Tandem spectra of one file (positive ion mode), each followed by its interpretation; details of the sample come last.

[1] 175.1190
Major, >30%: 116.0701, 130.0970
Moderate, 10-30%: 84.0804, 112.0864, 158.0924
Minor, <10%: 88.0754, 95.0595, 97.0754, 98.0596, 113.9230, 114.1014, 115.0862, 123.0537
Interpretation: Arginine, NC(N)=NCCCC(N)C(=O)O; C6H14N4O2, [M+H]+. No standard was run. Class: Carboxylic acids and derivatives. Eluted at 98 s.
Peak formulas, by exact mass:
158.0924 C6H12N3O2+ loss of NH3
130.0970 C5H12N3O+ loss of CH3NO
116.0701 C5H10NO2+ (piece *CCCC(N)C(=O)O)
112.0864 C5H10N3+ loss of CH5NO2
98.0596 C5H8NO+ loss of CH7N3O
97.0754 C5H9N2+ loss of CH6N2O2
88.0754 C4H10NO+ loss of C2H5N3O
84.0804 C5H10N+ loss of CH5N3O2
Possible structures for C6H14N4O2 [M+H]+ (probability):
Arginine, NC(N)=NCCCC(N)C(=O)O: 0.91
not listed: 0.09

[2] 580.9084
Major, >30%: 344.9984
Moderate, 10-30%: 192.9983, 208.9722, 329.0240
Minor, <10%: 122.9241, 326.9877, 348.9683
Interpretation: Unknown. Eluted at 100 s.

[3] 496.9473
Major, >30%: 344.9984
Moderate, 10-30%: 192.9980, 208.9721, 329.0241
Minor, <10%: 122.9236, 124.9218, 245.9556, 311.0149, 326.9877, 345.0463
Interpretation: No annotation. Eluted at 100 s.

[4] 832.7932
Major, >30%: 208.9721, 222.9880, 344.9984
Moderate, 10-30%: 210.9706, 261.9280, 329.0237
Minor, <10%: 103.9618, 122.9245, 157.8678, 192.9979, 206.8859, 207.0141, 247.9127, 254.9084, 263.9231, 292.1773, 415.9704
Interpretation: Unassigned. Eluted at 101 s.

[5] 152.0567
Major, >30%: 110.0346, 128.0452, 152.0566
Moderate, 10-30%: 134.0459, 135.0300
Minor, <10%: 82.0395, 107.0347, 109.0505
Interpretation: Neutral formula C5H5N5O ([M+H]+); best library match guanine, SMILES N=c1nc(O)c2nc[nH]c2[nH]1. Compound class: Imidazopyrimidines. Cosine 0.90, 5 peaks. Eluted at 105 s.
Peak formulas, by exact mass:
152.0566 C5H6N5O+ precursor
135.0300 C5H3N4O+ loss of NH3
134.0459 C5H4N5+ loss of H2O
110.0346 C4H4N3O+ loss of CH2N2
109.0505 C4H5N4+ loss of HNCO

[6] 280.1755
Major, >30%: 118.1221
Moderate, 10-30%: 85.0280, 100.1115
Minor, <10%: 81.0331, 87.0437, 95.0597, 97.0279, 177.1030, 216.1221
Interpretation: Ion formula C12H26NO6+; adduct and structure open. Eluted at 108 s.
Peak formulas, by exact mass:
216.1221 C10H18NO4+ loss of C2H8O2
118.1221 C6H16NO+
100.1115 C6H14N+
97.0279 C5H5O2+
87.0437 C4H7O2+
85.0280 C4H5O2+
81.0331 C5H5O+

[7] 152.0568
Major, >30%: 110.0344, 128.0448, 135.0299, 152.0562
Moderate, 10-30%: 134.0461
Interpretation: Ion formula C5H6N5O+; adduct and structure open. Class: Imidazopyrimidines. Eluted at 108 s.
Peak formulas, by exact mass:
152.0562 C5H6N5O+ precursor
135.0299 C5H3N4O+ loss of NH3
134.0461 C5H4N5+ loss of H2O
110.0344 C4H4N3O+ loss of CH2N2

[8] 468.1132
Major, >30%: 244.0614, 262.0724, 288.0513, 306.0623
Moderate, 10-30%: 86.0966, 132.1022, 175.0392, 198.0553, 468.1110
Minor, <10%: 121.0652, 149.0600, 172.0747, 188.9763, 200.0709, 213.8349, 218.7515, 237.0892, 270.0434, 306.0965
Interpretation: Not annotated. Eluted at 113 s.

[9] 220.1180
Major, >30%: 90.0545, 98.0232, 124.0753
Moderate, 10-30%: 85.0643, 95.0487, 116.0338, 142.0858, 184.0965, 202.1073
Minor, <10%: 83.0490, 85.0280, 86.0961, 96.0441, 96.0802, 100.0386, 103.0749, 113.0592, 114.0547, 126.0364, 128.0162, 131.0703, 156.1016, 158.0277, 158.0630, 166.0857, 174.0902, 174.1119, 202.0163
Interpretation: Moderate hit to pantothenic acid, CC(C)(CO)C(O)C(=O)NCCC(=O)O; C9H17NO5 as [M+H]+. The formula is firmer than the structure. (Organic oxygen compounds / Organooxygen compounds). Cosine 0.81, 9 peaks. Eluted at 113 s.
Peak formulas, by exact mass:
202.1073 C9H16NO4+ loss of H2O
184.0965 C9H14NO3+ loss of 2 H2O
142.0858 C7H12NO2+ loss of C2H6O3
124.0753 C7H10NO+ loss of C2H8O4
116.0338 C4H6NO3+
98.0232 C4H4NO2+
95.0487 C6H7O+
90.0545 C3H8NO2+
85.0643 C5H9O+

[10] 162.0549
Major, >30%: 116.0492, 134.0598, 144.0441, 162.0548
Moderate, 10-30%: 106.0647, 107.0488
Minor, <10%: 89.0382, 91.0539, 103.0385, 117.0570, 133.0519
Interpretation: Ion C9H8NO2+, likely [M+H]+ of C9H7NO2; structure open. Class: Quinolines and derivatives. Eluted at 114 s.
Peak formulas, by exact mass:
162.0548 C9H8NO2+ precursor
144.0441 C9H6NO+ loss of H2O
134.0598 C8H8NO+ loss of CO
116.0492 C8H6N+ loss of CH2O2
107.0488 C7H7O+ loss of C2HNO
106.0647 C7H8N+ loss of C2O2
89.0382 C7H5+ loss of C2H3NO2
Possible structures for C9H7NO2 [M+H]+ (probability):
Quinoline-4,8-diol, Oc1ccnc2c(O)cccc12: 0.06
quinoline-2,6-diol, Oc1ccc2nc(O)ccc2c1: 0.05
1,5-isoquinolinediol, O=c1[nH]ccc2c(O)cccc12: 0.04
4,6-Dihydroxyquinoline, O=c1cc[nH]c2ccc(O)cc12: 0.04
not listed: 0.81

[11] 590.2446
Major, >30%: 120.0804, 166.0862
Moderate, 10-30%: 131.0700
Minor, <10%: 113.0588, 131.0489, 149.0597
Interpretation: Ion formula C26H40NO14+; adduct and structure open. Class: Carboxylic acids and derivatives. Eluted at 114 s.
Peak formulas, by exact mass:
166.0862 C9H12NO2+
149.0597 C9H9O2+
131.0700 C6H11O3+
120.0804 C8H10N+

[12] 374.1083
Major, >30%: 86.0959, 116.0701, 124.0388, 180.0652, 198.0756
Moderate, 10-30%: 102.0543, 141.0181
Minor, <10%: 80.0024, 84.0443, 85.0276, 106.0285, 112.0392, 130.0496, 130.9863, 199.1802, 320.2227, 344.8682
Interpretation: Ion formula C15H20NO10+; adduct and structure open. Class: Organooxygen compounds. Eluted at 114 s.
Peak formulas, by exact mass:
198.0756 C9H12NO4+
180.0652 C9H10NO3+
141.0181 C6H5O4+
130.0496 C5H8NO3+
124.0388 C6H6NO2+
116.0701 C5H10NO2+
112.0392 C5H6NO2+
106.0285 C6H4NO+
102.0543 C4H8NO2+
86.0959 C5H12N+
85.0276 C4H5O2+
84.0443 C4H6NO+

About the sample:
Sample origin: Sorghum bicolor
Instrument: Orbitrap Fusion
Preparation in this study: Roots ground under dry ice, methanol-chloroform-water extraction, polar phase concentrated 5x; Acquity HSS T3 UPLC, water/acetonitrile with formic acid, Orbitrap Fusion, positive ESI, data-dependent HCD MS2.
Material: root
Method: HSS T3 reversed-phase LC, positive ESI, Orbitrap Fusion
Strain: accession PI29
Title: Sorghum Root Metabolomics
